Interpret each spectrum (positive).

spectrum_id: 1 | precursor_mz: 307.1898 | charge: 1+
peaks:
307.188 [40] = precursor
290.183 [6]
289.180 [65] = C18H25O3+ (loss of H2O)
271.170 [7] = C18H23O2+ (loss of 2 H2O)
261.185 [7] = C17H25O2+ (loss of CH2O2)
243.175 [7] = C17H23O+ (loss of CH2O2 + H2O)
206.126 [7]
205.123 [100] = C13H17O2+
191.107 [13] = C12H15O2+
171.102 [11] = C9H15O3+
163.112 [13] = C11H15O+
163.076 [42] = C10H11O2+
153.091 [9] = C9H13O2+
149.096 [7] = C10H13O+
137.060 [7] = C8H9O2+
135.081 [11]
125.096 [9]
123.081 [7]
119.086 [5] = C9H11+
109.101 [12] = C8H13+
109.065 [7] = C7H9O+
107.086 [14] = C8H11+
107.049 [8] = C7H7O+
97.101 [6] = C7H13+
97.065 [8] = C6H9O+
95.086 [9] = C7H11+
93.070 [9] = C7H9+
85.065 [12] = C5H9O+
83.086 [5] = C6H11+
81.070 [7] = C6H9+
79.055 [6] = C6H7+
69.070 [5] = C5H9+
67.055 [12] = C5H7+
59.050 [9] = C3H7O+
57.070 [12] = C4H9+
55.055 [5] = C4H7+
$$$$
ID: Ion formula C18H27O4+; adduct and structure open. Retention 263 s.

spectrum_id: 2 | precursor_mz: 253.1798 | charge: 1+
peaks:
253.180 [21] = precursor
235.169 [35] = C15H23O2+ (loss of H2O)
224.091 [25]
217.160 [15] = C15H21O+ (loss of 2 H2O)
207.175 [21] = C14H23O+ (loss of CH2O2)
196.061 [24]
175.148 [14] = C13H19+ (loss of C2H6O3)
151.112 [19] = C10H15O+
137.096 [22] = C9H13O+
135.117 [24] = C10H15+
133.101 [39]
125.096 [92]
123.117 [17] = C9H15+
123.081 [22]
121.101 [34]
119.086 [25] = C9H11+
111.081 [100] = C7H11O+
109.101 [45] = C8H13+
107.086 [82] = C8H11+
105.070 [20] = C8H9+
99.081 [29] = C6H11O+
99.044 [18] = C5H7O2+
97.065 [18] = C6H9O+
95.086 [62] = C7H11+
93.070 [27] = C7H9+
83.086 [34] = C6H11+
83.049 [17] = C5H7O+
81.070 [45] = C6H9+
79.055 [15] = C6H7+
71.086 [25] = C5H11+
71.050 [14] = C4H7O+
69.070 [32] = C5H9+
67.055 [18] = C5H7+
57.070 [18] = C4H9+
55.055 [19] = C4H7+
55.018 [36] = C3H3O+
$$$$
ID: Ion C15H25O3+, likely [M+H]+ of C15H24O3; structure open. Retention 264 s.

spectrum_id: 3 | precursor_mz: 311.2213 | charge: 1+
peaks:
311.219 [27] = precursor
293.210 [100] = C18H29O3+ (loss of H2O)
275.201 [96] = C18H27O2+ (loss of 2 H2O)
163.112 [23] = C11H15O+
159.117 [25] = C12H15+
155.107 [25] = C9H15O2+
151.112 [28] = C10H15O+
149.096 [44] = C10H13O+
145.101 [23] = C11H13+
135.117 [29] = C10H15+
135.081 [28]
133.101 [41]
127.112 [28] = C8H15O+
125.096 [54]
123.117 [34] = C9H15+
123.081 [42]
121.101 [40]
119.086 [38] = C9H11+
109.101 [50] = C8H13+
109.065 [23] = C7H9O+
107.086 [69] = C8H11+
105.070 [24] = C8H9+
99.081 [52] = C6H11O+
99.044 [40] = C5H7O2+
95.086 [70] = C7H11+
95.049 [22] = C6H7O+
93.070 [47] = C7H9+
91.054 [26] = C7H7+
85.065 [26] = C5H9O+
83.086 [24] = C6H11+
81.070 [66] = C6H9+
79.055 [26] = C6H7+
71.086 [36] = C5H11+
71.050 [27] = C4H7O+
69.070 [23] = C5H9+
67.055 [35] = C5H7+
$$$$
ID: Ion formula C18H31O4+; adduct and structure open. Retention 265 s.

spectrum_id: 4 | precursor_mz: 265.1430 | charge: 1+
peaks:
265.142 [24] = precursor
247.169 [9]
247.133 [42] = C15H19O3+ (loss of H2O)
229.123 [13] = C15H17O2+ (loss of 2 H2O)
205.123 [22] = C13H17O2+ (loss of C2H4O2)
187.112 [33] = C13H15O+ (loss of C2H6O3)
183.102 [15] = C10H15O3+ (loss of C5H6O)
177.128 [8] = C12H17O+ (loss of C3H4O3)
165.091 [21] = C10H13O2+
159.117 [10] = C12H15+
149.096 [10] = C10H13O+
147.081 [18] = C10H11O+
145.101 [10] = C11H13+
137.096 [11] = C9H13O+
135.081 [100]
123.081 [12]
121.101 [9]
121.065 [8] = C8H9O+
119.086 [14] = C9H11+
109.101 [10] = C8H13+
109.065 [16] = C7H9O+
107.086 [16] = C8H11+
105.070 [11] = C8H9+
101.060 [18] = C5H9O2+
99.044 [23] = C5H7O2+
95.086 [18] = C7H11+
95.049 [10] = C6H7O+
93.070 [15] = C7H9+
91.055 [7] = C7H7+
85.065 [7] = C5H9O+
83.049 [7] = C5H7O+
81.070 [16] = C6H9+
79.055 [7] = C6H7+
67.055 [7] = C5H7+
57.070 [7] = C4H9+
55.055 [11] = C4H7+
$$$$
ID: Ion formula C15H21O4+; adduct and structure open. Retention 266 s.

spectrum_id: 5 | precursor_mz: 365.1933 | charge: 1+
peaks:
365.192 [100] = precursor
347.183 [37] = C18H28NaO5+ (loss of H2O)
291.195 [12] = C18H27O3+ (loss of H3NaO3)
251.125 [10] = C12H20NaO4+
201.148 [8] = C11H21O3+
195.101 [7] = C11H15O3+
165.090 [6] = C10H13O2+
163.112 [7] = C11H15O+
159.117 [6] = C12H15+
155.107 [7] = C9H15O2+
151.075 [6] = C9H11O2+
149.096 [6] = C10H13O+
145.101 [6] = C11H13+
137.096 [6] = C9H13O+
135.117 [7] = C10H15+
135.081 [8]
133.101 [9]
127.112 [10] = C8H15O+
125.097 [10]
123.081 [7]
123.042 [11] = C5H8NaO2+
121.101 [9]
119.086 [9] = C9H11+
111.081 [6] = C7H11O+
109.101 [8] = C8H13+
109.065 [9] = C7H9O+
107.086 [12] = C8H11+
99.080 [8] = C6H11O+
99.044 [10] = C5H7O2+
95.085 [16] = C7H11+
95.049 [6] = C6H7O+
93.070 [13] = C7H9+
85.065 [6] = C5H9O+
81.070 [13] = C6H9+
71.086 [6] = C5H11+
71.050 [6] = C4H7O+
$$$$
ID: Ion C18H30NaO6+, likely [M+Na]+ of C18H30O6; structure open. Retention 268 s.

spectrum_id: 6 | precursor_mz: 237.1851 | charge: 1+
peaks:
237.185 [25] = precursor
219.174 [14] = C15H23O+ (loss of H2O)
219.118 [30]
201.164 [18] = C15H21+ (loss of 2 H2O)
191.086 [14]
177.165 [15] = C13H21+ (loss of C2H4O2)
159.117 [14] = C12H15+ (loss of C3H10O2)
155.107 [20] = C9H15O2+ (loss of C6H10)
151.112 [69] = C10H15O+ (loss of C5H10O)
149.096 [13] = C10H13O+ (loss of C5H12O)
145.101 [24]
143.107 [10] = C8H15O2+ (loss of C7H10)
135.117 [13] = C10H15+
133.101 [31]
131.086 [13]
127.112 [52] = C8H15O+
125.096 [11]
123.117 [16] = C9H15+
123.081 [13]
121.101 [28]
119.086 [16] = C9H11+
109.101 [33] = C8H13+
109.065 [23] = C7H9O+
107.086 [36] = C8H11+
105.070 [24] = C8H9+
99.081 [13] = C6H11O+
95.086 [34] = C7H11+
93.070 [24] = C7H9+
91.054 [100] = C7H7+
81.070 [51] = C6H9+
79.055 [11] = C6H7+
71.050 [35] = C4H7O+
69.070 [11] = C5H9+
69.034 [11] = C4H5O+
67.055 [24] = C5H7+
57.070 [10] = C4H9+
$$$$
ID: Ion formula C15H25O2+; adduct and structure open. Retention 268 s.

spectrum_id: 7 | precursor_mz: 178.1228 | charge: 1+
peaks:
178.123 [100] = precursor
161.060 [1]
159.117 [1]
151.075 [1]
150.027 [1]
149.024 [7]
147.044 [2]
133.101 [1]
122.104 [1]
121.101 [4]
120.053 [1]
119.049 [50] = C8H7O+ (loss of C3H9N)
109.101 [1]
107.086 [2] = C8H11+ (loss of C3H5NO)
105.070 [1]
105.034 [1]
95.086 [2]
93.070 [2]
91.054 [12] = C7H7+ (loss of C4H9NO)
88.022 [1]
83.086 [1]
81.070 [1]
69.070 [1]
59.074 [2]
58.066 [19] = C3H8N+
57.034 [2]
55.018 [1]
$$$$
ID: Ion formula C11H16NO+; adduct and structure open. Retention 269 s.
Possible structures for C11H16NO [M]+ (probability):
(3-formylphenyl)methyl-trimethylazanium, C[N+](C)(C)Cc1cccc(C=O)c1, p=30%
(2-formylphenyl)methyl-trimethylazanium, C[N+](C)(C)Cc1ccccc1C=O, p=27%
trimethyl(phenacyl)azanium, C[N+](C)(C)CC(=O)c1ccccc1, p=16%
(4-formylphenyl)methyl-trimethylazanium, C[N+](C)(C)Cc1ccc(C=O)cc1, p=4%
other, p=23%

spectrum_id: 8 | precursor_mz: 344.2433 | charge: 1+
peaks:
309.206 [59] = C18H29O4+ (loss of H2O + NH3)
291.195 [77] = C18H27O3+ (loss of 2 H2O + NH3)
273.185 [42] = C18H25O2+ (loss of H9NO3)
263.201 [31] = C17H27O2+ (loss of CH7NO3)
189.112 [30] = C9H17O4+
167.107 [27] = C10H15O2+
163.112 [26] = C11H15O+
155.107 [31] = C9H15O2+
147.117 [26] = C11H15+
139.112 [26] = C9H15O+
137.096 [51] = C9H13O+
135.117 [33] = C10H15+
135.081 [28]
127.075 [30] = C7H11O2+
125.096 [50]
123.081 [37]
121.101 [43]
119.086 [37] = C9H11+
111.081 [34] = C7H11O+
109.101 [55] = C8H13+
109.065 [40] = C7H9O+
107.086 [60] = C8H11+
105.070 [29] = C8H9+
99.081 [71] = C6H11O+
99.044 [38] = C5H7O2+
97.101 [35] = C7H13+
97.065 [35] = C6H9O+
95.086 [100] = C7H11+
93.070 [54] = C7H9+
85.065 [27] = C5H9O+
83.086 [29] = C6H11+
81.070 [69] = C6H9+
71.086 [50] = C5H11+
69.070 [30] = C5H9+
67.055 [37] = C5H7+
55.055 [35] = C4H7+
$$$$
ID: Ion C18H34NO5+, likely [M+NH4]+ of C18H30O5; structure open. Retention 270 s.

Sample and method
Source: Homo sapiens
Mass spectrometer: Q Exactive
Study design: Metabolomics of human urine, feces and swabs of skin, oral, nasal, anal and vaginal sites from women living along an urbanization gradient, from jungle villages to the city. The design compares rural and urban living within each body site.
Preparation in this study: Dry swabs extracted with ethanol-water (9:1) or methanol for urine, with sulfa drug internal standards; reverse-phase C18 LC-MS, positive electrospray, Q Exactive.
Sample metadata: extract: ethanol-water (9:1); clinical group: healthy; material: arm skin; method: C18 positive ESI, Q Exactive
Dataset: Amerindians UrbanizationGradient
Tags: feces, urine, skin, urban
MassIVE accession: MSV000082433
